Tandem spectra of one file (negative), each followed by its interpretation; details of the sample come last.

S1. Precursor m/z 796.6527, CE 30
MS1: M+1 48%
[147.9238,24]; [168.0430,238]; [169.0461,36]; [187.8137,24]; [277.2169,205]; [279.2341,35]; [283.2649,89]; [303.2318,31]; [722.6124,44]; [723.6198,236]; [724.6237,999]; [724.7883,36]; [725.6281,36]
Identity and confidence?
Unassigned. Eluted at 10.6 min.

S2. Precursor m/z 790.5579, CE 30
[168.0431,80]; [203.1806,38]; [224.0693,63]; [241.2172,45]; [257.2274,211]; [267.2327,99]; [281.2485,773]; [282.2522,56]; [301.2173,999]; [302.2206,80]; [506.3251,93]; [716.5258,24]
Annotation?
Ion formula C42H81NO10P-; adduct and structure open. Class: Glycerophospholipids. Eluted at 9.9 min.

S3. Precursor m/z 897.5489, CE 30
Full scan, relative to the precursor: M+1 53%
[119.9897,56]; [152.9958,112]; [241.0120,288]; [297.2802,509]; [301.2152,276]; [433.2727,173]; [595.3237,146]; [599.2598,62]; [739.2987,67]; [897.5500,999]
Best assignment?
Ion formula C48H82O13P-; adduct and structure open. Class: Glycerophospholipids. Eluted at 10.4 min.

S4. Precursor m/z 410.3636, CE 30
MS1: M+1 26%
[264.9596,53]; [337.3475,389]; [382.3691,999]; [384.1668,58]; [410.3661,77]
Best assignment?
Peaks explained: 382.3691 C24H48NO2-, 337.3475 C23H45O-. Ion formula C25H48NO3-; adduct and structure open. Eluted at 10.6 min.

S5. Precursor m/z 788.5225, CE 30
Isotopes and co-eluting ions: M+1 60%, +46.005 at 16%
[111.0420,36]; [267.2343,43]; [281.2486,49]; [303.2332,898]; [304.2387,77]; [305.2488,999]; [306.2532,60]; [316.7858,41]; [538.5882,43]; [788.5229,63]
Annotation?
Fragments: 305.2488 C20H33O2-, 303.2332 C20H31O2-, 281.2486 C18H33O2-. Ion C45H75NO8P-, likely [M-H]- of C45H76NO8P; structure open. Eluted at 10.0 min.

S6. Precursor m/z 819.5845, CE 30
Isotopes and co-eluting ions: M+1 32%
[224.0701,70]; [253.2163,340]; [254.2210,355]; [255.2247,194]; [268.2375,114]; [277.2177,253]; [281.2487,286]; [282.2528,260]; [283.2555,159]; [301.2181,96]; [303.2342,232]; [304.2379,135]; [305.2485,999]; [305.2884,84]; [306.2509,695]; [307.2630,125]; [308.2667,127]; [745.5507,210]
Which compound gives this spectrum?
Unassigned. Eluted at 10.8 min.

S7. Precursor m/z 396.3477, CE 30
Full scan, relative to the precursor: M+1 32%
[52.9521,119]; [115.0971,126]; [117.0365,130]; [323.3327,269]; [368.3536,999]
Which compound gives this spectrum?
Peaks explained: 368.3536 C23H46NO2-, 323.3327 C22H43O-. Ion formula C24H46NO3-; adduct and structure open. Eluted at 9.4 min.

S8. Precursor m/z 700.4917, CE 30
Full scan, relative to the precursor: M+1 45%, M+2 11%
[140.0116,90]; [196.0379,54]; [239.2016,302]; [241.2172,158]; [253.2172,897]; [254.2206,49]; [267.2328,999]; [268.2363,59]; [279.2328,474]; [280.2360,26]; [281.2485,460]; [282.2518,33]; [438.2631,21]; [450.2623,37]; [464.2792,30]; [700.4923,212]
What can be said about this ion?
Assigned ions: 281.2485 C18H33O2-, 279.2328 C18H31O2-, 267.2328 C17H31O2-, 253.2172 C16H29O2-. Lipid: PE 33:2 (C38H72NO8P, [M-H]-). Sum composition; the individual chains are not resolved. Eluted at 10.8 min.

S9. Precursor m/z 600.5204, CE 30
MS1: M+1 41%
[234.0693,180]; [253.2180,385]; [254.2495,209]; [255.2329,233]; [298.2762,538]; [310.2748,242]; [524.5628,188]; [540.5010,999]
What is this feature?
Main product ions: 540.5010 C33H66NO4-, 253.2180 C16H29O2-. Ion C35H70NO6-, likely [M+CH3COO]- of C33H67NO4; structure open. Eluted at 10.9 min.

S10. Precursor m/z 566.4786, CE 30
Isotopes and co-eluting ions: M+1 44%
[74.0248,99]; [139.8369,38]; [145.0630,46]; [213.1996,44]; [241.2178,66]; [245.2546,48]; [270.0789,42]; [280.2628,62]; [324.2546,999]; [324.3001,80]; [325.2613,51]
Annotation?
Fragments: 324.2546 C19H34NO3-, 74.0248 C2H4NO2-. Ion C34H64NO5-, likely [M-H]- of C34H65NO5; structure open. Class: Carboxylic acids and derivatives. Eluted at 9.5 min.
Possible structures for C34H65NO5 [M-H]- (probability): CC(C)CCCCCCCCCCCC(=O)OC(CCCCCCCCCCCC(C)C)CC(=O)NCC(=O)O (0.46) | NAGly 15:0/17:0, CCCCCCCCCCCCCCC(=O)OC(CCCCCCCC)CCCCCCCC(=O)NCC(=O)O (0.08) | something else (0.46)

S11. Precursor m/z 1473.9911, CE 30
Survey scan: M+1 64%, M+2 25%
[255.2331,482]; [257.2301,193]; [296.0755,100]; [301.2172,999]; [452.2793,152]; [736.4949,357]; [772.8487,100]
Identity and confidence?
Lipid PE 36:5 (C41H72NO8P, [2M-H]-); chains and positions are not fixed. This ion alone may not settle the call. Eluted at 10.1 min.

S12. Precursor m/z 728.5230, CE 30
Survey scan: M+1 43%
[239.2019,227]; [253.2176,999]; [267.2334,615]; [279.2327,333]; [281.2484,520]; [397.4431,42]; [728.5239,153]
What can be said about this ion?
Main product ions: 267.2334 C17H31O2-, 253.2176 C16H29O2-. Ion formula C40H75NO8P-; adduct and structure open. Eluted at 10.5 min.

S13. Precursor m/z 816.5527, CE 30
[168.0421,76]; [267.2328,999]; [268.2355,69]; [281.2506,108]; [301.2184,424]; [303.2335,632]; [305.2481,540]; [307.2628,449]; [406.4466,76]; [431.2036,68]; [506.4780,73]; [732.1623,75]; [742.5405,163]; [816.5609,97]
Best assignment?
Peaks explained: 305.2481 C20H33O2-, 303.2335 C20H31O2-, 267.2328 C17H31O2-. Ion C47H79NO8P-, likely [M-H]- of C47H80NO8P; structure open. Class: Glycerophospholipids. Eluted at 10.3 min.
Possible structures for C47H80NO8P [M-H]- (probability): CCC=CCC=CCC=CCC=CCC=CCCCC(=O)OC(COC(=O)CCCCCCCCCC=CCC=CCCCCC)COP(=O)(O)OCCN(C)C (0.45) | something else (0.55)

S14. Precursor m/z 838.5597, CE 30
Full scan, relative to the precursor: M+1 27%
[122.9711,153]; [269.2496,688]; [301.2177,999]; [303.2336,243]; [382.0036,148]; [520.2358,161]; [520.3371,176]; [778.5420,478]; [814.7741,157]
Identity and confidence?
phosphatidylcholine; PC 17:0_20:5; C45H80NO8P; [M+HCOO]-. Eluted at 10.2 min.

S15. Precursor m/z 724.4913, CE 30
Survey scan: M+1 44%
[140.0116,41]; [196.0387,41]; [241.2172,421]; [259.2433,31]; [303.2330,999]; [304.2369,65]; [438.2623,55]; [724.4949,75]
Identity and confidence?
Fragment formulas: 303.2330 C20H31O2-, 241.2172 C15H29O2-. [M-H]- of PE 15:0_20:4, C40H72NO8P (rule-based lipid annotation). Eluted at 9.5 min.

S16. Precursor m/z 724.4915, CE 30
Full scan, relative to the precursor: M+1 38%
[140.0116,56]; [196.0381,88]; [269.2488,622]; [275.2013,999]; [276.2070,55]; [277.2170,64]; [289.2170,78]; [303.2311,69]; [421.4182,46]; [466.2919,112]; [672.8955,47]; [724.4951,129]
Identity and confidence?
Fragments: 275.2013 C18H27O2-, 269.2488 C17H33O2-, 196.0381 C5H11NO5P-. Fragments are those of a phosphatidylethanolamine. Mass fits PE 17:0_18:4, C40H72NO8P, as [M-H]-. Chain lengths come from the fragments; sn-positions and double-bond positions are open. Eluted at 10.5 min.

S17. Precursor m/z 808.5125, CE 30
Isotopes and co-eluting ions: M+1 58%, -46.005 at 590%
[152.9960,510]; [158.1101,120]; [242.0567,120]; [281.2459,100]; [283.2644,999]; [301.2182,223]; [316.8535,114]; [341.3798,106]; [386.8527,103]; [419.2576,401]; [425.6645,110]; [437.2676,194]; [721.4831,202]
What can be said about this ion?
Fragments are those of a phosphatidylserine. Mass fits PS 18:0_20:5, C44H76NO10P, as [M-H]-. Chain lengths come from the fragments; sn-positions and double-bond positions are open. Eluted at 10.0 min.

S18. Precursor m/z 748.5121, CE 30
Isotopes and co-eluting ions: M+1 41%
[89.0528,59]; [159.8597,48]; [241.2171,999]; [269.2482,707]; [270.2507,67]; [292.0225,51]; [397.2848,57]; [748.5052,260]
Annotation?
Best ion formula, uncertain: C39H75NO10P-. Eluted at 10.4 min.

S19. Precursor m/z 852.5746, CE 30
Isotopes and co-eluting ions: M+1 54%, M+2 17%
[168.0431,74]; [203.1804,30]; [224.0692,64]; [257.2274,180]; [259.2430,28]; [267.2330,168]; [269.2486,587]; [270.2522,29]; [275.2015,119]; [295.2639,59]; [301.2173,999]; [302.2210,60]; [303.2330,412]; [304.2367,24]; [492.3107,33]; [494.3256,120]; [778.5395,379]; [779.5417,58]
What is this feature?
PC 17:0_20:5, C45H80NO8P, [M+CH3COO]-; phosphatidylcholine by its class-specific fragments. Chain lengths come from the fragments; sn-positions and double-bond positions are open. Eluted at 10.3 min.

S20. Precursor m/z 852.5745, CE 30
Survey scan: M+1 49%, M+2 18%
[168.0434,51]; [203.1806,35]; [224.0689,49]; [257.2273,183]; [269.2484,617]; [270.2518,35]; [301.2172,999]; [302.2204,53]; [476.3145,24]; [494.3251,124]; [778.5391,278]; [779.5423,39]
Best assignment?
PC 17:0_20:5, C45H80NO8P, [M+CH3COO]-; phosphatidylcholine by its class-specific fragments. Double-bond positions are not determined. Eluted at 10.6 min.

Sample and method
Sample origin: Caenorhabditis elegans
MS platform: Thermo Orbitrap ID-X Tribrid
Study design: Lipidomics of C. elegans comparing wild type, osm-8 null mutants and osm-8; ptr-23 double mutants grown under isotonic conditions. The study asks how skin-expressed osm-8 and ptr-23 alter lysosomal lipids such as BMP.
Material: whole worms (day 1 adults)
Time: day 1 adult
Medium: NGM plates with OP50, 51 mM NaCl
Genotype: wild type
Method: negative mode lipidomics, C18
Study: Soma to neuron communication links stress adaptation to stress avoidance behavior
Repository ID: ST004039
